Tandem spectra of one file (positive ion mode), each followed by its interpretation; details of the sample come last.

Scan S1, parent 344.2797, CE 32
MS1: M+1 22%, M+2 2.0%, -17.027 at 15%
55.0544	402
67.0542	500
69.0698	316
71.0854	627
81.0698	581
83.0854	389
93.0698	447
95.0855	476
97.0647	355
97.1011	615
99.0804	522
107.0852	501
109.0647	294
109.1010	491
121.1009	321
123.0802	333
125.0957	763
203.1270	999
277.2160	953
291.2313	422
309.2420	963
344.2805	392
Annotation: The ion is C19H38NO4+. Class: Fatty Acyls. Confidence 0.97. Retention time: 225 s.
Assigned peaks: m/z 344.2805 precursor | m/z 309.2420 C19H33O3+ (loss of H2O + NH3) | m/z 291.2313 C19H31O2+ (loss of 2 H2O + NH3) | m/z 277.2160 C18H29O2+ (loss of CH9NO2) | m/z 203.1270 C10H19O4+ | m/z 125.0957 C8H13O+ | m/z 109.1010 C8H13+ | m/z 109.0647 C7H9O+ | m/z 107.0852 C8H11+ | m/z 99.0804 C6H11O+ | m/z 97.1011 C7H13+ | m/z 97.0647 C6H9O+ | m/z 95.0855 C7H11+ | m/z 93.0698 C7H9+ | m/z 83.0854 C6H11+ | m/z 81.0698 C6H9+ | m/z 71.0854 C5H11+ | m/z 69.0698 C5H9+ | m/z 67.0542 C5H7+ | m/z 55.0544 C4H7+

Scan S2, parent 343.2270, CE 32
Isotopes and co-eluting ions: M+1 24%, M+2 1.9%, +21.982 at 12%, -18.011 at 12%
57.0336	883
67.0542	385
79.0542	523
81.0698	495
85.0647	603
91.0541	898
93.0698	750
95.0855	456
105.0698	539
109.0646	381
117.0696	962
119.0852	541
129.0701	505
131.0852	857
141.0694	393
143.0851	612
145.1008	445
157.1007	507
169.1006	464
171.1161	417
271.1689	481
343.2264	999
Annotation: The ion is C22H31O3+. Confidence 1.00. Retention time: 226 s.
Assigned peaks: m/z 343.2264 precursor | m/z 271.1689 C18H23O2+ (loss of C4H8O) | m/z 171.1161 C13H15+ | m/z 169.1006 C13H13+ | m/z 157.1007 C12H13+ | m/z 145.1008 C11H13+ | m/z 143.0851 C11H11+ | m/z 141.0694 C11H9+ | m/z 131.0852 C10H11+ | m/z 129.0701 C10H9+ | m/z 119.0852 C9H11+ | m/z 117.0696 C9H9+ | m/z 109.0646 C7H9O+ | m/z 105.0698 C8H9+ | m/z 95.0855 C7H11+ | m/z 93.0698 C7H9+ | m/z 91.0541 C7H7+ | m/z 85.0647 C5H9O+ | m/z 81.0698 C6H9+ | m/z 79.0542 C6H7+ | m/z 67.0542 C5H7+ | m/z 57.0336 C3H5O+

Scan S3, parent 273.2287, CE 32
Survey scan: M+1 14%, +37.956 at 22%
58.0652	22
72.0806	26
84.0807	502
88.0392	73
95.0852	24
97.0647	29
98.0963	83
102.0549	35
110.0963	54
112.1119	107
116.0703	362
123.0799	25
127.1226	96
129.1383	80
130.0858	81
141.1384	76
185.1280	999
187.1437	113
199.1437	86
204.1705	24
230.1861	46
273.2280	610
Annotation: Ion C13H29N4O2+, likely [M+H]+ of C13H28N4O2; structure open. Confidence 0.78. Retention time: 224 s.
Assigned peaks: m/z 273.2280 precursor | m/z 230.1861 C11H24N3O2+ (loss of C2H5N) | m/z 199.1437 C10H19N2O2+ (loss of C3H10N2) | m/z 187.1437 C9H19N2O2+ (loss of C4H10N2) | m/z 185.1280 C9H17N2O2+ (loss of C4H12N2) | m/z 141.1384 C8H17N2+ | m/z 130.0858 C6H12NO2+ | m/z 129.1383 C7H17N2+ | m/z 127.1226 C7H15N2+ | m/z 116.0703 C5H10NO2+ | m/z 112.1119 C7H14N+ | m/z 110.0963 C7H12N+ | m/z 98.0963 C6H12N+ | m/z 88.0392 C3H6NO2+ | m/z 84.0807 C5H10N+

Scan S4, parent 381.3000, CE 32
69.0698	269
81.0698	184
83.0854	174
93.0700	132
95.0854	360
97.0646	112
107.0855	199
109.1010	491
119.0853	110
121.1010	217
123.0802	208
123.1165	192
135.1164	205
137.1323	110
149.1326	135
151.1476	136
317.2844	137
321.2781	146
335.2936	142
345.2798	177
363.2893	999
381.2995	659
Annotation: The ion is C23H41O4+. Confidence 1.00. Retention time: 224 s.
Assigned peaks: m/z 381.2995 precursor | m/z 363.2893 C23H39O3+ (loss of H2O) | m/z 345.2798 C23H37O2+ (loss of 2 H2O) | m/z 335.2936 C22H39O2+ (loss of CH2O2) | m/z 321.2781 C21H37O2+ (loss of C2H4O2) | m/z 317.2844 C22H37O+ (loss of CH2O2 + H2O) | m/z 151.1476 C11H19+ | m/z 149.1326 C11H17+ | m/z 137.1323 C10H17+ | m/z 135.1164 C10H15+ | m/z 119.0853 C9H11+ | m/z 109.1010 C8H13+ | m/z 107.0855 C8H11+ | m/z 97.0646 C6H9O+ | m/z 95.0854 C7H11+ | m/z 93.0700 C7H9+ | m/z 83.0854 C6H11+ | m/z 81.0698 C6H9+ | m/z 69.0698 C5H9+

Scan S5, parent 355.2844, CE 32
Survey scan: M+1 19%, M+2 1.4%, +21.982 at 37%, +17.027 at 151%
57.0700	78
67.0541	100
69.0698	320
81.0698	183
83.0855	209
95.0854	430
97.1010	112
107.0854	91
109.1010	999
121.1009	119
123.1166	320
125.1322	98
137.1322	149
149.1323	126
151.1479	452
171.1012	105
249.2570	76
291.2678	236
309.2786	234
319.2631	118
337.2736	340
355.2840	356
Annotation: The ion is C21H39O4+. Confidence 0.99. Retention time: 218 s.
Assigned peaks: m/z 355.2840 precursor | m/z 337.2736 C21H37O3+ (loss of H2O) | m/z 319.2631 C21H35O2+ (loss of 2 H2O) | m/z 309.2786 C20H37O2+ (loss of CH2O2) | m/z 291.2678 C20H35O+ (loss of CH2O2 + H2O) | m/z 249.2570 C18H33+ | m/z 171.1012 C9H15O3+ | m/z 151.1479 C11H19+ | m/z 149.1323 C11H17+ | m/z 137.1322 C10H17+ | m/z 125.1322 C9H17+ | m/z 109.1010 C8H13+ | m/z 107.0854 C8H11+ | m/z 97.1010 C7H13+ | m/z 95.0854 C7H11+ | m/z 83.0855 C6H11+ | m/z 81.0698 C6H9+ | m/z 69.0698 C5H9+ | m/z 67.0541 C5H7+ | m/z 57.0700 C4H9+

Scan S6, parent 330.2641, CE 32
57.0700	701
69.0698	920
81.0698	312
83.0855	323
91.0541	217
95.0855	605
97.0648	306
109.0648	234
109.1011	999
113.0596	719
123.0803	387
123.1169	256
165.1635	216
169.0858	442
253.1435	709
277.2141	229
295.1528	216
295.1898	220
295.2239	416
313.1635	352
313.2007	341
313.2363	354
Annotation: Ion C18H36NO4+, likely [M+NH4]+ of C18H32O4; structure open. Confidence 0.94. Retention time: 221 s.
Assigned peaks: m/z 313.2363 C18H33O4+ (loss of NH3) | m/z 277.2141 C18H29O2+ (loss of 2 H2O + NH3) | m/z 169.0858 C9H13O3+ | m/z 165.1635 C12H21+ | m/z 113.0596 C6H9O2+ | m/z 109.1011 C8H13+ | m/z 109.0648 C7H9O+ | m/z 97.0648 C6H9O+ | m/z 95.0855 C7H11+ | m/z 91.0541 C7H7+ | m/z 83.0855 C6H11+ | m/z 81.0698 C6H9+ | m/z 69.0698 C5H9+ | m/z 57.0700 C4H9+

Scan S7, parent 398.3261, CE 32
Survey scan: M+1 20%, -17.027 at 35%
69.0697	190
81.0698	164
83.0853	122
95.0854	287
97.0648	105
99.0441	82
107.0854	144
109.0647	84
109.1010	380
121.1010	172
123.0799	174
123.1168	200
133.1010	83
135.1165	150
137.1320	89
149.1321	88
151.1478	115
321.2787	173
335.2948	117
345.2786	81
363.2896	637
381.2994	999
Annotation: Ion C23H44NO4+, likely [M+NH4]+ of C23H40O4; structure open. Confidence 0.99. Retention time: 220 s.
Assigned peaks: m/z 381.2994 C23H41O4+ (loss of NH3) | m/z 363.2896 C23H39O3+ (loss of H2O + NH3) | m/z 345.2786 C23H37O2+ (loss of 2 H2O + NH3) | m/z 335.2948 C22H39O2+ (loss of CH5NO2) | m/z 321.2787 C21H37O2+ (loss of C2H7NO2) | m/z 151.1478 C11H19+ | m/z 149.1321 C11H17+ | m/z 137.1320 C10H17+ | m/z 135.1165 C10H15+ | m/z 133.1010 C10H13+ | m/z 109.1010 C8H13+ | m/z 109.0647 C7H9O+ | m/z 107.0854 C8H11+ | m/z 99.0441 C5H7O2+ | m/z 97.0648 C6H9O+ | m/z 95.0854 C7H11+ | m/z 83.0853 C6H11+ | m/z 81.0698 C6H9+ | m/z 69.0697 C5H9+

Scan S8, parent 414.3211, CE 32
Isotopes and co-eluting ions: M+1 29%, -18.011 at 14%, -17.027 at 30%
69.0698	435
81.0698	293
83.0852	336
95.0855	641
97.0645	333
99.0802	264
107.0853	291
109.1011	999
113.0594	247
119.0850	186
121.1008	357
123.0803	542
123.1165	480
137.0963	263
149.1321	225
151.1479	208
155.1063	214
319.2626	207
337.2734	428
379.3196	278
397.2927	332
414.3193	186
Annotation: Ion formula probably C23H44NO5+. Confidence 0.77. Retention time: 226 s.
Assigned peaks: m/z 414.3193 precursor | m/z 397.2927 C23H41O5+ (loss of NH3) | m/z 337.2734 C21H37O3+ (loss of C2H7NO2) | m/z 319.2626 C21H35O2+ (loss of C2H9NO3) | m/z 155.1063 C9H15O2+ | m/z 151.1479 C11H19+ | m/z 149.1321 C11H17+ | m/z 137.0963 C9H13O+ | m/z 119.0850 C9H11+ | m/z 113.0594 C6H9O2+ | m/z 109.1011 C8H13+ | m/z 107.0853 C8H11+ | m/z 99.0802 C6H11O+ | m/z 97.0645 C6H9O+ | m/z 95.0855 C7H11+ | m/z 83.0852 C6H11+ | m/z 81.0698 C6H9+ | m/z 69.0698 C5H9+

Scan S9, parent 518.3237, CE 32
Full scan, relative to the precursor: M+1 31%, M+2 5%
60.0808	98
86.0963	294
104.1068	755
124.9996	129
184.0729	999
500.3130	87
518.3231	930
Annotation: LPC 18:3, C26H48NO7P, [M+H]+; lysophosphatidylcholine by its class-specific fragments. Double-bond position and branching are not determined. Retention time: 218 s.
Assigned peaks: m/z 518.3231 precursor | m/z 500.3130 C26H47NO6P+ (loss of H2O) | m/z 184.0729 C5H15NO4P+ | m/z 124.9996 C2H6O4P+ | m/z 104.1068 C5H14NO+ | m/z 86.0963 C5H12N+ | m/z 60.0808 C3H10N+

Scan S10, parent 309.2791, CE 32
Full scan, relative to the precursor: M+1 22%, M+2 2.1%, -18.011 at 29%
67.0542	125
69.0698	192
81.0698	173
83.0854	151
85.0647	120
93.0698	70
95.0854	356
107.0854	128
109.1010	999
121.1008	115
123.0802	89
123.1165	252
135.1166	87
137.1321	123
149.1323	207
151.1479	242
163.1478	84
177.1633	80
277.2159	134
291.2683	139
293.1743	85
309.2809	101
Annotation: The ion is C20H37O2+. Confidence 1.00. Retention time: 221 s.
Assigned peaks: m/z 309.2809 precursor | m/z 291.2683 C20H35O+ (loss of H2O) | m/z 177.1633 C13H21+ | m/z 163.1478 C12H19+ | m/z 151.1479 C11H19+ | m/z 149.1323 C11H17+ | m/z 137.1321 C10H17+ | m/z 135.1166 C10H15+ | m/z 109.1010 C8H13+ | m/z 107.0854 C8H11+ | m/z 95.0854 C7H11+ | m/z 93.0698 C7H9+ | m/z 85.0647 C5H9O+ | m/z 83.0854 C6H11+ | m/z 81.0698 C6H9+ | m/z 69.0698 C5H9+ | m/z 67.0542 C5H7+

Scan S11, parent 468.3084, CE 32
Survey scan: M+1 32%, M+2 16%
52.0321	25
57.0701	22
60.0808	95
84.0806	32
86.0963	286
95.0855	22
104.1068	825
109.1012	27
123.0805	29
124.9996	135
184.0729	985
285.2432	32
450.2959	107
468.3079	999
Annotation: LPC 14:0, C22H46NO7P, [M+H]+; lysophosphatidylcholine by its class-specific fragments. Branching and the place of the chain on the backbone are not determined. Retention time: 225 s.
Assigned peaks: m/z 468.3079 precursor | m/z 450.2959 C22H45NO6P+ (loss of H2O) | m/z 184.0729 C5H15NO4P+ | m/z 124.9996 C2H6O4P+ | m/z 104.1068 C5H14NO+ | m/z 86.0963 C5H12N+ | m/z 60.0808 C3H10N+

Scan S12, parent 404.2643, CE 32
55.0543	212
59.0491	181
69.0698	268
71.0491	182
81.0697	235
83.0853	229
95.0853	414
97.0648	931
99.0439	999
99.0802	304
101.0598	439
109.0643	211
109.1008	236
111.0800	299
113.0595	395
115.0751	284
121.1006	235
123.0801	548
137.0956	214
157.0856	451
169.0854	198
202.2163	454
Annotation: The ion is C20H38NO7+. Confidence 0.97. Retention time: 220 s.
Assigned peaks: m/z 202.2163 C12H28NO+ | m/z 169.0854 C9H13O3+ | m/z 157.0856 C8H13O3+ | m/z 137.0956 C9H13O+ | m/z 115.0751 C6H11O2+ | m/z 113.0595 C6H9O2+ | m/z 111.0800 C7H11O+ | m/z 109.1008 C8H13+ | m/z 109.0643 C7H9O+ | m/z 101.0598 C5H9O2+ | m/z 99.0802 C6H11O+ | m/z 99.0439 C5H7O2+ | m/z 97.0648 C6H9O+ | m/z 95.0853 C7H11+ | m/z 83.0853 C6H11+ | m/z 81.0697 C6H9+ | m/z 71.0491 C4H7O+ | m/z 69.0698 C5H9+ | m/z 59.0491 C3H7O+ | m/z 55.0543 C4H7+

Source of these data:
Source: Mus musculus
Acquired on: Thermo Q Exactive HF hybrid Orbitrap
Run details: medium: standard chow diet; material: liver
Project: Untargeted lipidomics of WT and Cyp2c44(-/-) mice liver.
